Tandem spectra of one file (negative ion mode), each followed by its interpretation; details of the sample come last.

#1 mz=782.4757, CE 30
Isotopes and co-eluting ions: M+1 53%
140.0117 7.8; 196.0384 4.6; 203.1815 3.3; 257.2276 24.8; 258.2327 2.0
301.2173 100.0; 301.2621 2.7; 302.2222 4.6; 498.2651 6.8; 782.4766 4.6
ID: [M-H]- of PE 20:5_20:5, C45H70NO8P (rule-based lipid annotation). Chain lengths come from the fragments; sn-positions and double-bond positions are open. Retention time: 6.9 min.
Peaks:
  140.0117 C2H7NO4P-
  196.0384 C5H11NO5P-
  257.2276 C19H29-
  301.2173 C20H29O2-
  782.4766 precursor

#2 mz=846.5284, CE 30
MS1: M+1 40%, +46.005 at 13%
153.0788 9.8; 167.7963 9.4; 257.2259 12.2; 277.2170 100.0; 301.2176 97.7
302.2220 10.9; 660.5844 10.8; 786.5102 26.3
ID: Lipid: PC 18:3_20:5 (C46H76NO8P, [M+HCOO]-). Double-bond positions are not determined. Retention time: 7.0 min.
Peaks:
  277.2170 C18H29O2-
  301.2176 C20H29O2-
  660.5844 C46H76O2-•

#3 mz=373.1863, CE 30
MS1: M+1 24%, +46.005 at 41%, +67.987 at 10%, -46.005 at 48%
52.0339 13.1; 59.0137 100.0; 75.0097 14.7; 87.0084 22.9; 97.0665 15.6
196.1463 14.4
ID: Composition C18H29O8-; not identified further. Confidence 0.98. Retention time: 7.0 min.
Peaks:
  59.0137 C2H3O2-
  75.0097 C2H3O3-
  87.0084 C3H3O3-
  97.0665 C6H9O-

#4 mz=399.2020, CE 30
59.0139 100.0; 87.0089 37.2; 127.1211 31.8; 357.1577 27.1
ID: Composition C20H31O8-; not identified further. Confidence 0.91. Retention time: 7.0 min.
Peaks:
  59.0139 C2H3O2-
  87.0089 C3H3O3-

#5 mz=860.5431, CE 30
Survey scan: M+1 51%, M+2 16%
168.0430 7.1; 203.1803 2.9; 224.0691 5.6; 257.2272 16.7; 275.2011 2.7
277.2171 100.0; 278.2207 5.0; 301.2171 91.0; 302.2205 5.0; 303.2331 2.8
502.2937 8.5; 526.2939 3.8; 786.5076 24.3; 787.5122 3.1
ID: Fragments are those of a phosphatidylcholine. Mass fits PC 18:3_20:5, C46H76NO8P, as [M+CH3COO]-. Retention time: 7.0 min.
Peaks:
  168.0430 C4H11NO4P-
  224.0691 C7H15NO5P-
  257.2272 C19H29-
  277.2171 C18H29O2-
  301.2171 C20H29O2-
  502.2937 C25H45NO7P-
  786.5076 C45H73NO8P- (C3H6O2 lost)

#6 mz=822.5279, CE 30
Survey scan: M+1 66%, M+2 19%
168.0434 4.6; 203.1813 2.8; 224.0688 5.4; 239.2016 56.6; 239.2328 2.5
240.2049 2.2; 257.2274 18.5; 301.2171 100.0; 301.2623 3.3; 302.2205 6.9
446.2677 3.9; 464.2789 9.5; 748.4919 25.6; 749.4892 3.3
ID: PC 15:1_20:5, C43H74NO8P, [M+CH3COO]-; phosphatidylcholine by its class-specific fragments. Retention time: 7.0 min.
Peaks:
  168.0434 C4H11NO4P-
  224.0688 C7H15NO5P-
  239.2016 C15H27O2-
  257.2274 C19H29-
  301.2171 C20H29O2-
  464.2789 C22H43NO7P-
  748.4919 C42H71NO8P- (C3H6O2 lost)

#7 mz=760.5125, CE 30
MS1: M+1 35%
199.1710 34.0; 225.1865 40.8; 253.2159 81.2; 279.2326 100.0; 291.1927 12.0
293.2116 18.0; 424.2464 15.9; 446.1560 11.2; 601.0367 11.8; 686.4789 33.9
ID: phosphatidylcholine; PC 30:2; C38H72NO8P; [M+CH3COO]-. Sum composition; the individual chains are not resolved. Retention time: 7.1 min.
Peaks:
  199.1710 C12H23O2-
  225.1865 C14H25O2-
  279.2326 C18H31O2-
  293.2116 C18H29O3-
  424.2464 C19H39NO7P-

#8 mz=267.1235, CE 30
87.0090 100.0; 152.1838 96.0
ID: Composition C14H19O5-; not identified further. Another ion of the same compound would help confirm this. Confidence 0.91. Retention time: 7.1 min.
Peaks:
  87.0090 C3H3O3-

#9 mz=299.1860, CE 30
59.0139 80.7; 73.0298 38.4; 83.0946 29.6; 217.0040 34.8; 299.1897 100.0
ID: Composition C16H27O5-; not identified further. Confidence 0.94. Retention time: 7.1 min.
Peaks:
  59.0139 C2H3O2-
  73.0298 C3H5O2-
  299.1897 precursor

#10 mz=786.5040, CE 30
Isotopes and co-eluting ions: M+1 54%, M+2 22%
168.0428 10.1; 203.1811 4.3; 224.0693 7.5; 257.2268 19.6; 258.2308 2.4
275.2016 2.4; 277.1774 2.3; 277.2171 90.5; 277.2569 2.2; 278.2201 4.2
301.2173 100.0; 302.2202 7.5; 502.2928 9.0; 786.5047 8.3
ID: C45H73NO8P-; most likely C45H74NO8P as [M-H]-. No structure assigned. Likely class: Glycerophospholipids. Confidence 0.99. Retention time: 7.1 min.
Candidates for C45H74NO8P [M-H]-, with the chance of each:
  CCC=CCC=CCC=CCC=CCC=CCCCC(=O)OC(COC(=O)CCCCC=CCC=CCC=CCCCCC)COP(=O)(O)OCCN(C)C, p=0.18
  CCC=CCC=CCC=CCC=CCC=CCCCC(=O)OCC(COP(=O)(O)OCCN(C)C)OC(=O)CCCCCCCC=CCC=CCC=CCC, p=0.17
  not listed, p=0.65
Peaks:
  168.0428 C4H11NO4P-
  203.1811 C15H23-
  224.0693 C7H15NO5P-
  257.2268 C19H29-
  277.2171 C18H29O2-
  301.2173 C20H29O2-
  502.2928 C25H45NO7P-
  786.5047 precursor

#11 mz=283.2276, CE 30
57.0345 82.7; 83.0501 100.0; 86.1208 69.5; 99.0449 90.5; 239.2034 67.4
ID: Composition C17H31O3-; not identified further. Confidence 0.94. Retention time: 7.1 min.
Peaks:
  57.0345 C3H5O-
  83.0501 C5H7O-
  99.0449 C5H7O2-

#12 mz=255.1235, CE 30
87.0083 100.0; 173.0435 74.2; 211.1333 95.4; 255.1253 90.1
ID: Composition C13H19O5-; not identified further. Confidence 0.99. Retention time: 7.1 min.
Peaks:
  87.0083 C3H3O3-
  211.1333 C12H19O3- (CO2 lost)
  255.1253 precursor

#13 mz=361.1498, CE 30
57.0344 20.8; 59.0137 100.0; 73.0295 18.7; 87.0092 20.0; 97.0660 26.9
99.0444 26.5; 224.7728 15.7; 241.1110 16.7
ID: Composition C16H25O9-; not identified further. Confidence 0.98. Retention time: 7.1 min.
Peaks:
  57.0344 C3H5O-
  59.0137 C2H3O2-
  73.0295 C3H5O2-
  87.0092 C3H3O3-
  97.0660 C6H9O-
  99.0444 C5H7O2-

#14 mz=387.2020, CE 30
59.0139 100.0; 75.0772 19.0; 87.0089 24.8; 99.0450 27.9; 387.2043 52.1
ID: Composition C19H31O8-; not identified further. Confidence 0.99. Retention time: 7.2 min.
Peaks:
  59.0139 C2H3O2-
  87.0089 C3H3O3-
  99.0450 C5H7O2-
  387.2043 precursor

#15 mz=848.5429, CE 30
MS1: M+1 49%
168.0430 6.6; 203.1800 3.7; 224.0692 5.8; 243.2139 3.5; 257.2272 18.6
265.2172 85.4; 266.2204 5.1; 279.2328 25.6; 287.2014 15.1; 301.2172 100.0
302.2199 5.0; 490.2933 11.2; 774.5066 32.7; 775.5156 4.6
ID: [M+CH3COO]- of PC 17:2_20:5, C45H76NO8P (rule-based lipid annotation). Double-bond positions are not determined. Retention time: 7.2 min.
Peaks:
  168.0430 C4H11NO4P-
  224.0692 C7H15NO5P-
  257.2272 C19H29-
  265.2172 C17H29O2-
  279.2328 C18H31O2-
  287.2014 C19H27O2-
  301.2172 C20H29O2-
  490.2933 C24H45NO7P-
  774.5066 C44H73NO8P- (C3H6O2 lost)

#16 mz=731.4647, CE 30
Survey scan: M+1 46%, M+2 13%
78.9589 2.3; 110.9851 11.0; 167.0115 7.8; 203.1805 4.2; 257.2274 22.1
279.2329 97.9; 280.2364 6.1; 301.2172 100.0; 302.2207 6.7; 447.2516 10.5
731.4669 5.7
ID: C42H68O8P-; most likely C42H69O8P as [M-H]-. No structure assigned. Confidence 0.99. Retention time: 7.2 min.
Candidates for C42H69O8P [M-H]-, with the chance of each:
  CCC=CCC=CCC=CCC=CCC=CCCCC(=O)OC(COC(=O)CCCCCCCC=CCC=CCCCCC)COP(=O)(O)OC, p=0.46
  CCC=CCC=CCC=CCC=CCC=CCCCC(=O)OCC(COP(=O)(O)OC)OC(=O)CCCCCCCC=CCC=CCCCCC (in silico), p=0.06
  not listed, p=0.48
Peaks:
  110.9851 CH4O4P-
  167.0115 C4H8O5P-
  203.1805 C15H23-
  257.2274 C19H29-
  279.2329 C18H31O2-
  301.2172 C20H29O2-
  447.2516 C22H40O7P-
  731.4669 precursor

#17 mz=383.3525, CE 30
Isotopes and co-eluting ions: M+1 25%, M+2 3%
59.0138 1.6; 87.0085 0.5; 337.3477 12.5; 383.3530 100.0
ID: Composition C24H47O3-; not identified further. Likely class: Fatty Acyls. Confidence 1.00. Retention time: 7.2 min.
Peaks:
  59.0138 C2H3O2-
  87.0085 C3H3O3-
  337.3477 C23H45O- (CH2O2 lost)
  383.3530 precursor

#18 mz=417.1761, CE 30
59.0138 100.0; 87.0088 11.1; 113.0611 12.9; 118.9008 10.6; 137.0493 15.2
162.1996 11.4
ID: Composition C19H29O10-; not identified further. Confidence 0.98. Retention time: 7.3 min.
Peaks:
  59.0138 C2H3O2-
  87.0088 C3H3O3-
  113.0611 C6H9O2-

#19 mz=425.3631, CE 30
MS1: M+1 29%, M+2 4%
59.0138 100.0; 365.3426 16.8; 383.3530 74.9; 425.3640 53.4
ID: Composition C26H49O4-; not identified further. Likely class: Fatty Acyls. Confidence 1.00. Retention time: 7.3 min.
Peaks:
  59.0138 C2H3O2-
  365.3426 C24H45O2- (C2H4O2 lost)
  383.3530 C24H47O3- (C2H2O lost)
  425.3640 precursor

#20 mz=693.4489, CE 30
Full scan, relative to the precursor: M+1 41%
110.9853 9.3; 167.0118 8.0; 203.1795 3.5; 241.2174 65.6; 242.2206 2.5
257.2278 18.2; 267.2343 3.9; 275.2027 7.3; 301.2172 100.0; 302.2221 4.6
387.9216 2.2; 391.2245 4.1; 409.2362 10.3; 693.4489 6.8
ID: C39H67O8P, [M-H]-: *OCC(COP(=O)(O)OC)O* with * = 2 chains, 35:5 in total or an isomer (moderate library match). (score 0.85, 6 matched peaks). Retention time: 7.3 min.
Peaks:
  167.0118 C4H8O5P-
  203.1795 C15H23-
  241.2174 C15H29O2-
  257.2278 C19H29-
  301.2172 C20H29O2-
  409.2362 C19H38O7P-
  693.4489 precursor

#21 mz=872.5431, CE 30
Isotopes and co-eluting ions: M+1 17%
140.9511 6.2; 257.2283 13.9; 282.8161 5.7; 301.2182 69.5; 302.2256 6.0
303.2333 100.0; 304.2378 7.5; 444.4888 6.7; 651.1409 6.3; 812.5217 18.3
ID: Lipid: PC 20:4_20:5 (C48H78NO8P, [M+HCOO]-). Chain lengths come from the fragments; sn-positions and double-bond positions are open. Retention time: 7.3 min.
Peaks:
  257.2283 C19H29-
  303.2333 C20H31O2-
  812.5217 C47H75NO8P- (C2H4O2 lost)

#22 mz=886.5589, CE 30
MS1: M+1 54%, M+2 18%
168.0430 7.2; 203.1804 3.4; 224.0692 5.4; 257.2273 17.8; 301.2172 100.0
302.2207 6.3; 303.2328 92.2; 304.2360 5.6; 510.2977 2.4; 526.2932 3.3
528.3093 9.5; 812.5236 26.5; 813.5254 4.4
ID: Lipid: PC 20:4_20:5 (C48H78NO8P, [M+CH3COO]-). Double-bond positions are not determined. Retention time: 7.3 min.
Peaks:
  168.0430 C4H11NO4P-
  224.0692 C7H15NO5P-
  257.2273 C19H29-
  301.2172 C20H29O2-
  303.2328 C20H31O2-
  528.3093 C27H47NO7P-
  812.5236 C47H75NO8P- (C3H6O2 lost)

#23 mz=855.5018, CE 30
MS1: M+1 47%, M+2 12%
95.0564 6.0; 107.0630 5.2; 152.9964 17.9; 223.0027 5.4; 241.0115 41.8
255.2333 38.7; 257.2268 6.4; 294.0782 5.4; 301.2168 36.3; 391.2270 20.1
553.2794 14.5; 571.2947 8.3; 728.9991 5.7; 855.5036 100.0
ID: [M-H]- of PI 16:0_20:5, C45H77O13P (rule-based lipid annotation). Retention time: 7.4 min.
Peaks:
  152.9964 C3H6O5P-
  241.0115 C6H10O8P-
  255.2333 C16H31O2-
  257.2268 C19H29-
  301.2168 C20H29O2-
  391.2270 C26H31O3-
  553.2794 C25H46O11P-
  855.5036 precursor

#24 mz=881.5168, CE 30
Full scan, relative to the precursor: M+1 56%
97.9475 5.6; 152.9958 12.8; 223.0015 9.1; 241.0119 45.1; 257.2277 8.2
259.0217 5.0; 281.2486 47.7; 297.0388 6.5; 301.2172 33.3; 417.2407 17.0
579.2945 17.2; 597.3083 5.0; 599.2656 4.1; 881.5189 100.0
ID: Head-group and chain ions give phosphatidylinositol: PI 18:1_20:5, C47H79O13P, [M-H]-. Retention time: 7.4 min.
Peaks:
  152.9958 C3H6O5P-
  223.0015 C6H8O7P-
  241.0119 C6H10O8P-
  257.2277 C19H29-
  259.0217 C6H12O9P-
  281.2486 C18H33O2-
  297.0388 C9H14O9P-
  301.2172 C20H29O2-
  417.2407 C21H38O6P-
  579.2945 C27H48O11P-
  881.5189 precursor

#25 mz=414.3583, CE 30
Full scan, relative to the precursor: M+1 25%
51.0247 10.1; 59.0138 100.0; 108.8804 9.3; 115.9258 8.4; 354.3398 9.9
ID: Composition C24H48NO4-; not identified further. Confidence 0.98. Retention time: 7.4 min.
Peaks:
  51.0247 C4H3-
  59.0138 C2H3O2-

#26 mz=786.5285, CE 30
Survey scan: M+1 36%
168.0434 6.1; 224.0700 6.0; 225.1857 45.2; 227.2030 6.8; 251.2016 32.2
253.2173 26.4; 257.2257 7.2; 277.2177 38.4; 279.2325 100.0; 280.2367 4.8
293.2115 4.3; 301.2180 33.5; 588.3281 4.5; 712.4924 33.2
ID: Lipid: PC 32:3 (C40H74NO8P, [M+CH3COO]-). Retention time: 7.4 min.
Peaks:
  168.0434 C4H11NO4P-
  224.0700 C7H15NO5P-
  225.1857 C14H25O2-
  251.2016 C16H27O2-
  253.2173 C16H29O2-
  277.2177 C18H29O2-
  279.2325 C18H31O2-
  293.2115 C18H29O3-
  301.2180 C20H29O2-
  712.4924 C39H71NO8P- (C3H6O2 lost)

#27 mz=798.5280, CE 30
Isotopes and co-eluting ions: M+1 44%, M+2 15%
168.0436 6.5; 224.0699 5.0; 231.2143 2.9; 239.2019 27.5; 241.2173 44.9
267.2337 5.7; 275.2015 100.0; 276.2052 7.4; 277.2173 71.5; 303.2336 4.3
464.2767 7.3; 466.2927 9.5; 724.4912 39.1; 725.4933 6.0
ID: Fragments are those of a phosphatidylcholine. Mass fits PC 33:4, C41H74NO8P, as [M+CH3COO]-. Retention time: 7.5 min.
Peaks:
  168.0436 C4H11NO4P-
  224.0699 C7H15NO5P-
  239.2019 C15H27O2-
  241.2173 C15H29O2-
  267.2337 C17H31O2-
  275.2015 C18H27O2-
  277.2173 C18H29O2-
  303.2336 C20H31O2-
  464.2767 C22H43NO7P-
  466.2927 C22H45NO7P-
  724.4912 C40H71NO8P- (C3H6O2 lost)

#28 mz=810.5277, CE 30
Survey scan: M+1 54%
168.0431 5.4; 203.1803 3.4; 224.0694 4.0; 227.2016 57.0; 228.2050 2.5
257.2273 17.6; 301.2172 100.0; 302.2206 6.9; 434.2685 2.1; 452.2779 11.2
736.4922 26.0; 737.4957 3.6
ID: Head-group and chain ions give phosphatidylcholine: PC 14:0_20:5, C42H74NO8P, [M+CH3COO]-. Chain lengths come from the fragments; sn-positions and double-bond positions are open. Retention time: 7.5 min.
Peaks:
  168.0431 C4H11NO4P-
  224.0694 C7H15NO5P-
  227.2016 C14H27O2-
  257.2273 C19H29-
  301.2172 C20H29O2-
  452.2779 C21H43NO7P-
  736.4922 C41H71NO8P- (C3H6O2 lost)

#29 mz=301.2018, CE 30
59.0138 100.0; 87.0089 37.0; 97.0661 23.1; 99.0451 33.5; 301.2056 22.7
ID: Composition C16H29O5-; not identified further. Confidence 0.97. Retention time: 7.5 min.
Peaks:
  59.0138 C2H3O2-
  87.0089 C3H3O3-
  97.0661 C6H9O-
  99.0451 C5H7O2-

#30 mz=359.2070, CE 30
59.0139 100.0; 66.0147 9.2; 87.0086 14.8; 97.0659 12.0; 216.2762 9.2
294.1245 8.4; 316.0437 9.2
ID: Composition C18H31O7-; not identified further. Confidence 0.98. Retention time: 7.5 min.
Peaks:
  59.0139 C2H3O2-
  87.0086 C3H3O3-
  97.0659 C6H9O-

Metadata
Organism or sample type: Caenorhabditis elegans
Instrument: Thermo Orbitrap ID-X Tribrid
Medium: NGM plates with OP50, 51 mM NaCl
Genotype: wild type
Time: day 1 adult
Method: negative mode lipidomics, C18
Material: whole worms (day 1 adults)
Sample metadata: sample source: C.Elegans tissue
Study: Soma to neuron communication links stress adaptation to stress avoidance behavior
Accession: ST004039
